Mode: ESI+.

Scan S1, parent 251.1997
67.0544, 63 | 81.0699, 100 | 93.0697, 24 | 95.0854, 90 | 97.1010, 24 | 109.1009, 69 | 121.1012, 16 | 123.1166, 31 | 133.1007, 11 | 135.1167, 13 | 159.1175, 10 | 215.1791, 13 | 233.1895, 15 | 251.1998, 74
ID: Composition C16H27O2+; not identified further. Likely class: Fatty Acyls. tR 5.5 min.

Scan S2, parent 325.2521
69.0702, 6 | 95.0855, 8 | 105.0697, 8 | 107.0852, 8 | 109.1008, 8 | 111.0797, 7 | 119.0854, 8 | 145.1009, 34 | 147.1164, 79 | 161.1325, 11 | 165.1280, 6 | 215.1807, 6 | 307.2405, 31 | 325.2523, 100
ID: Composition C23H33O+; not identified further. tR 5.5 min.

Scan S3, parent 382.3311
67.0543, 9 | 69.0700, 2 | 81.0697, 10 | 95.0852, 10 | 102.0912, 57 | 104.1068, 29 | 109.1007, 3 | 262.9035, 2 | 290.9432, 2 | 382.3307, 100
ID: Composition C23H44NO3+; not identified further. Likely class: Fatty Acyls. tR 5.6 min.

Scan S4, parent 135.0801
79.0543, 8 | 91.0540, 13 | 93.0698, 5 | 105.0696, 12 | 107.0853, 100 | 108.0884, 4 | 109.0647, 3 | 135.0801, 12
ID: C9H11O+; most likely C9H10O as [M+H]+. No structure assigned. Likely class: Benzene and substituted derivatives. tR 5.6 min.
Possible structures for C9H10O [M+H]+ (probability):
3,4-Dimethylbenzaldehyde, Cc1ccc(C=O)cc1C: 0.15
2,4-Dimethylbenzaldehyde, Cc1ccc(C=O)c(C)c1: 0.07
3,5-Dimethylbenzaldehyde, Cc1cc(C)cc(C=O)c1: 0.04
other: 0.74

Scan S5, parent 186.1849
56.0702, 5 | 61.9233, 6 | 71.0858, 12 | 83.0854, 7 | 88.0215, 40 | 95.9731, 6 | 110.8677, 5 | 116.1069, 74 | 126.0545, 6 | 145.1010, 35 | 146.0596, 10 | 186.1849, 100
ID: C11H24NO+; most likely C11H23NO as [M+H]+. No structure assigned. tR 5.6 min.
Possible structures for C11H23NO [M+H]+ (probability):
CCC(C)CNC(=O)C(C)C(C)C (in silico): 0.13
3-methyl-N-(2-methylbutyl)pentanamide, CCC(C)CNC(=O)CC(C)CC: 0.05
N-[(2S)-2-methylbutyl]hexanamide, CCCCCC(=O)NCC(C)CC: 0.04
other: 0.78

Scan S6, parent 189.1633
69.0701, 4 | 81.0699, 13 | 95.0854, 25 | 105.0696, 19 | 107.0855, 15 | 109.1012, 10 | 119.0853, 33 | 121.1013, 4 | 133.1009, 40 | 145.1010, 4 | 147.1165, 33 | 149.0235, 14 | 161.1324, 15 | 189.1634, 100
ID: Composition C14H21+; not identified further. tR 5.7 min.

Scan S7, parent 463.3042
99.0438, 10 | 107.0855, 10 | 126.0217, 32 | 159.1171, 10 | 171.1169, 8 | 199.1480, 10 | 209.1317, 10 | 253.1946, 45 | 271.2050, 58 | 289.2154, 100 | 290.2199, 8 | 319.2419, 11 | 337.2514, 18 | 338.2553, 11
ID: C27H43O6+; most likely C27H42O6 as [M+H]+. No structure assigned. tR 5.7 min.

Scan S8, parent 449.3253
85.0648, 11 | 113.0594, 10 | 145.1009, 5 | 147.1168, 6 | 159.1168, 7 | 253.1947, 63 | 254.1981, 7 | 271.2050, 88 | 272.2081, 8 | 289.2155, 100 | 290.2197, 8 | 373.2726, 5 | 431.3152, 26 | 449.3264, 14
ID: Composition C27H45O5+; not identified further. Likely class: Steroids and steroid derivatives. tR 5.7 min.

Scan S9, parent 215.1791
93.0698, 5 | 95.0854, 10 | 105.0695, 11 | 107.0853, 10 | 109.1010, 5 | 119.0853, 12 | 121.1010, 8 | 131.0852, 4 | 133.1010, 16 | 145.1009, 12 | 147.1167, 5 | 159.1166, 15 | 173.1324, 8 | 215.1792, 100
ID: Composition C16H23+; not identified further. tR 5.7 min.

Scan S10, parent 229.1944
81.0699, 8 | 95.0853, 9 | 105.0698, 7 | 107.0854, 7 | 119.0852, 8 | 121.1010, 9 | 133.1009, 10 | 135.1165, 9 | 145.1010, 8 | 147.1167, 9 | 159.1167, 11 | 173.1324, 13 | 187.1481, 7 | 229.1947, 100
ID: Composition C17H25+; not identified further. tR 5.7 min.

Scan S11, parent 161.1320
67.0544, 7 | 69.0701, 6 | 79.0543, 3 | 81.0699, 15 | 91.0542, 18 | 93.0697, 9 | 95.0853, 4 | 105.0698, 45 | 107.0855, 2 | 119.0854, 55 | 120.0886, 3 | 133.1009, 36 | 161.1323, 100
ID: Composition C12H17+; not identified further. tR 5.8 min.

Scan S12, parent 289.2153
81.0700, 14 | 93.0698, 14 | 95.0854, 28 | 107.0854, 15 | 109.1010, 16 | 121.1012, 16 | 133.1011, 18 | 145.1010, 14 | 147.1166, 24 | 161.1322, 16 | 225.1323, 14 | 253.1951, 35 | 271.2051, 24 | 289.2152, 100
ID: Composition C19H29O2+; not identified further. Likely class: Steroids and steroid derivatives. May be an in-source fragment of S7. tR 5.8 min.

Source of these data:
Organism: Mus musculus
Instrument: Q Exactive
Study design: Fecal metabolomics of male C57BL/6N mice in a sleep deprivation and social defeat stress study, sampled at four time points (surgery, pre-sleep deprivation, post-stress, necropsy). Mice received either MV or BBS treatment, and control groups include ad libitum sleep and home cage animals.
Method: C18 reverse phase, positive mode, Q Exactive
Treatment: BBS (control)
Time: necropsy
Extract: methanol-water (1:1)
Sleep: sleep deprivation
Material: stool
Latitude and longitude as deposited: 42.06 N, 87.67 W
Strain: C57BL/6N
Title: ONR Primary - Stool
Keywords: sleep, GNPS, ONR, Stool, Metabolomics
